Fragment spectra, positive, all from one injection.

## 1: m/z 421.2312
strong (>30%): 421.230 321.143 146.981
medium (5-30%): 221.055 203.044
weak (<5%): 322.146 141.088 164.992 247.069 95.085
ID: Ion C18H39NaO7P+, likely [M+Na]+ of C18H39O7P; structure open. Likely class: Organic phosphoric acids and derivatives. tR 575 s.
Chance of each structure for C18H39O7P [M+Na]+: Tri(butoxyethyl)phosphate, CCCCOCCOP(=O)(OCCOCCCC)OCCOCCCC, p=0.17; other, p=0.83
Peak assignments: 421.230 = precursor; 321.143 = C12H27NaO6P+; 221.055 = C6H15NaO5P+; 203.044 = C6H13NaO4P+; 146.981 = C2H5NaO4P+

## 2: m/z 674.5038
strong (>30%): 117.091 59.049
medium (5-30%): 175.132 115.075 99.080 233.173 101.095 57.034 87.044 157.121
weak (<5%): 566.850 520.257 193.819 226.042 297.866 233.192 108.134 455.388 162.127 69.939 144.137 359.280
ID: [M+NH4]+ of C33H68O12: PPG (11), CC(O)COC(C)COC(C)COC(C)COC(C)COC(C)COC(C)COC(C)COC(C)COC(C)COC(C)CO. Likely class: Organooxygen compounds. tR 527 s.
Chance of each structure for C33H68O12 [M+NH4]+: PPG (11), CC(O)COC(C)COC(C)COC(C)COC(C)COC(C)COC(C)COC(C)COC(C)COC(C)COC(C)CO, p=0.91; other, p=0.09
Peak assignments: 233.173 = C12H25O4+; 175.132 = C9H19O3+; 157.121 = C9H17O2+; 117.091 = C6H13O2+; 115.075 = C6H11O2+; 101.095 = C6H13O+; 99.080 = C6H11O+; 87.044 = C4H7O2+; 59.049 = C3H7O+; 57.034 = C3H5O+

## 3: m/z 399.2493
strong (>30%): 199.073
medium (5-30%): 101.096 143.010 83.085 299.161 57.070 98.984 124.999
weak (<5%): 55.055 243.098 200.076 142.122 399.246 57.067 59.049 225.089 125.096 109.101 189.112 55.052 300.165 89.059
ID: Level 2: Tri(butoxyethyl)phosphate | C18H39O7P | [M+H]+ | CCCCOCCOP(=O)(OCCOCCCC)OCCOCCCC Isomers are not excluded. tR 575 s.
Peak assignments: 399.246 = precursor; 299.161 = C12H28O6P+; 243.098 = C8H20O6P+; 225.089 = C8H18O5P+; 199.073 = C6H16O5P+; 143.010 = C2H8O5P+; 124.999 = C2H6O4P+; 101.096 = C6H13O+; 98.984 = H4O4P+; 83.085 = C6H11+; 59.049 = C3H7O+; 57.070 = C4H9+

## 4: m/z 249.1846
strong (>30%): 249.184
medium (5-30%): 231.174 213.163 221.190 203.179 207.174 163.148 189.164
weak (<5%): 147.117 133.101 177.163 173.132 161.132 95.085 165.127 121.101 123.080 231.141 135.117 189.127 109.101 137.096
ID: Composition C16H25O2+; not identified further. tR 528 s.
Peak assignments: 249.184 = precursor; 231.174 = C16H23O+ (loss of H2O); 221.190 = C15H25O+ (loss of CO); 213.163 = C16H21+ (loss of 2 H2O); 207.174 = C14H23O+ (loss of C2H2O); 203.179 = C15H23+ (loss of CH2O2); 189.164 = C14H21+ (loss of C2H4O2); 189.127 = C13H17O+ (loss of C3H8O); 177.163 = C13H21+ (loss of C3H4O2); 173.132 = C13H17+ (loss of C3H8O2); 165.127 = C11H17O+ (loss of C5H8O); 163.148 = C12H19+ (loss of C4H6O2); 161.132 = C12H17+ (loss of C4H8O2); 147.117 = C11H15+; 137.096 = C9H13O+; 135.117 = C10H15+; 133.101 = C10H13+; 123.080 = C8H11O+; 121.101 = C9H13+; 109.101 = C8H13+; 95.085 = C7H11+

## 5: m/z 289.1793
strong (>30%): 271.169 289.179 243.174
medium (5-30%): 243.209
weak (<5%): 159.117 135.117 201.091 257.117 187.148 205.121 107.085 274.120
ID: Composition C18H25O3+; not identified further. tR 526 s.
Peak assignments: 289.179 = precursor; 271.169 = C18H23O2+ (loss of H2O); 243.174 = C17H23O+ (loss of CH2O2)

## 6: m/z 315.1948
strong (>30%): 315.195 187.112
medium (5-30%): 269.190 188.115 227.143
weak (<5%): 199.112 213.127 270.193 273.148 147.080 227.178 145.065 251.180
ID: Putatively 1,4a-dimethyl-9-oxo-7-propan-2-yl-3,4,10,10a-tetrahydro-2H-phenanthrene-1-carboxylic acid (C20H26O3, [M+H]+): CC(C)c1ccc2c(c1)C(=O)CC1C(C)(C(=O)O)CCCC21C Regioisomers cannot be ruled out by MS2. tR 547 s.
Peak assignments: 315.195 = precursor; 273.148 = C17H21O3+ (loss of C3H6); 269.190 = C19H25O+ (loss of CH2O2); 227.178 = C17H23+ (loss of C3H4O3); 227.143 = C16H19O+ (loss of C4H8O2); 213.127 = C15H17O+; 199.112 = C14H15O+; 187.112 = C13H15O+; 147.080 = C10H11O+; 145.065 = C10H9O+

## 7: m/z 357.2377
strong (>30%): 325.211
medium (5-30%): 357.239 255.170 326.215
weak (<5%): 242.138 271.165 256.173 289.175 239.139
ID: Composition C18H33N2O5+; not identified further. tR 525 s.
Peak assignments: 357.239 = precursor; 325.211 = C17H29N2O4+ (loss of CH4O); 255.170 = C13H23N2O3+

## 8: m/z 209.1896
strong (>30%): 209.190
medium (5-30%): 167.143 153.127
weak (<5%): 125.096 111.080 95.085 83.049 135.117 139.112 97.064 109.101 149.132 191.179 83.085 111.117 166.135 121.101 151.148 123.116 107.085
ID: Composition C14H25O+; not identified further. tR 569 s.
Peak assignments: 209.190 = precursor; 191.179 = C14H23+ (loss of H2O); 167.143 = C11H19O+ (loss of C3H6); 153.127 = C10H17O+ (loss of C4H8); 151.148 = C11H19+ (loss of C3H6O); 149.132 = C11H17+ (loss of C3H8O); 139.112 = C9H15O+ (loss of C5H10); 135.117 = C10H15+ (loss of C4H10O); 125.096 = C8H13O+ (loss of C6H12); 123.116 = C9H15+ (loss of C5H10O); 121.101 = C9H13+ (loss of C5H12O); 111.117 = C8H15+ (loss of C6H10O); 111.080 = C7H11O+ (loss of C7H14); 109.101 = C8H13+; 107.085 = C8H11+; 97.064 = C6H9O+; 95.085 = C7H11+; 83.085 = C6H11+; 83.049 = C5H7O+

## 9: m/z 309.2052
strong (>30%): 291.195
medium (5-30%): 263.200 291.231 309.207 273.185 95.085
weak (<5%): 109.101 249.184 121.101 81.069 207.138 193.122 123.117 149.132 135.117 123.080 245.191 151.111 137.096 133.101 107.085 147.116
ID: Composition C18H29O4+; not identified further. tR 549 s.
Peak assignments: 309.207 = precursor; 291.195 = C18H27O3+ (loss of H2O); 273.185 = C18H25O2+ (loss of 2 H2O); 263.200 = C17H27O2+ (loss of CH2O2); 249.184 = C16H25O2+ (loss of C2H4O2); 207.138 = C13H19O2+; 121.101 = C9H13+; 109.101 = C8H13+; 95.085 = C7H11+; 81.069 = C6H9+

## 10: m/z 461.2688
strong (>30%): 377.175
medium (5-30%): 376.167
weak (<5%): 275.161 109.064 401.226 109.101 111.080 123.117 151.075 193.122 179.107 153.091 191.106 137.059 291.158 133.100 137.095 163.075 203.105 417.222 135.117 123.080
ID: No confident match or formula. tR 519 s.

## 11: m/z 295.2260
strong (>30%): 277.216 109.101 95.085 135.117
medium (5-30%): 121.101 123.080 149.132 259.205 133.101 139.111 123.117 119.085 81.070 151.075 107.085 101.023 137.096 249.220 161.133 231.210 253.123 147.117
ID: Composition C18H31O3+; not identified further. tR 563 s.
Peak assignments: 277.216 = C18H29O2+ (loss of H2O); 259.205 = C18H27O+ (loss of 2 H2O); 249.220 = C17H29O+ (loss of CH2O2); 231.210 = C17H27+ (loss of CH2O2 + H2O); 161.133 = C12H17+; 151.075 = C9H11O2+; 149.132 = C11H17+; 147.117 = C11H15+; 139.111 = C9H15O+; 137.096 = C9H13O+; 135.117 = C10H15+; 133.101 = C10H13+; 123.117 = C9H15+; 123.080 = C8H11O+; 121.101 = C9H13+; 119.085 = C9H11+; 109.101 = C8H13+; 107.085 = C8H11+; 101.023 = C4H5O3+; 95.085 = C7H11+; 81.070 = C6H9+

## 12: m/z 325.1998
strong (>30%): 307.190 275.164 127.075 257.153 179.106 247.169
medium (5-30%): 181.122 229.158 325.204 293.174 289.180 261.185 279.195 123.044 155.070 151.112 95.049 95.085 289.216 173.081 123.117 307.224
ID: Composition C18H29O5+; not identified further. tR 559 s.
Peak assignments: 307.190 = C18H27O4+ (loss of H2O); 293.174 = C17H25O4+ (loss of CH4O); 289.180 = C18H25O3+ (loss of 2 H2O); 279.195 = C17H27O3+ (loss of CH2O2); 275.164 = C17H23O3+ (loss of CH6O2); 261.185 = C17H25O2+ (loss of CH2O2 + H2O); 257.153 = C17H21O2+ (loss of CH8O3); 247.169 = C16H23O2+ (loss of C2H6O3); 229.158 = C16H21O+ (loss of C2H8O4); 181.122 = C11H17O2+; 179.106 = C11H15O2+; 173.081 = C8H13O4+; 155.070 = C8H11O3+; 151.112 = C10H15O+; 127.075 = C7H11O2+; 123.117 = C9H15+; 123.044 = C7H7O2+; 95.085 = C7H11+; 95.049 = C6H7O+

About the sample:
Source given for the study: environmental samples
Instrument: LTQ Orbitrap Elite
Material: sea spray aerosol on filter
Dataset: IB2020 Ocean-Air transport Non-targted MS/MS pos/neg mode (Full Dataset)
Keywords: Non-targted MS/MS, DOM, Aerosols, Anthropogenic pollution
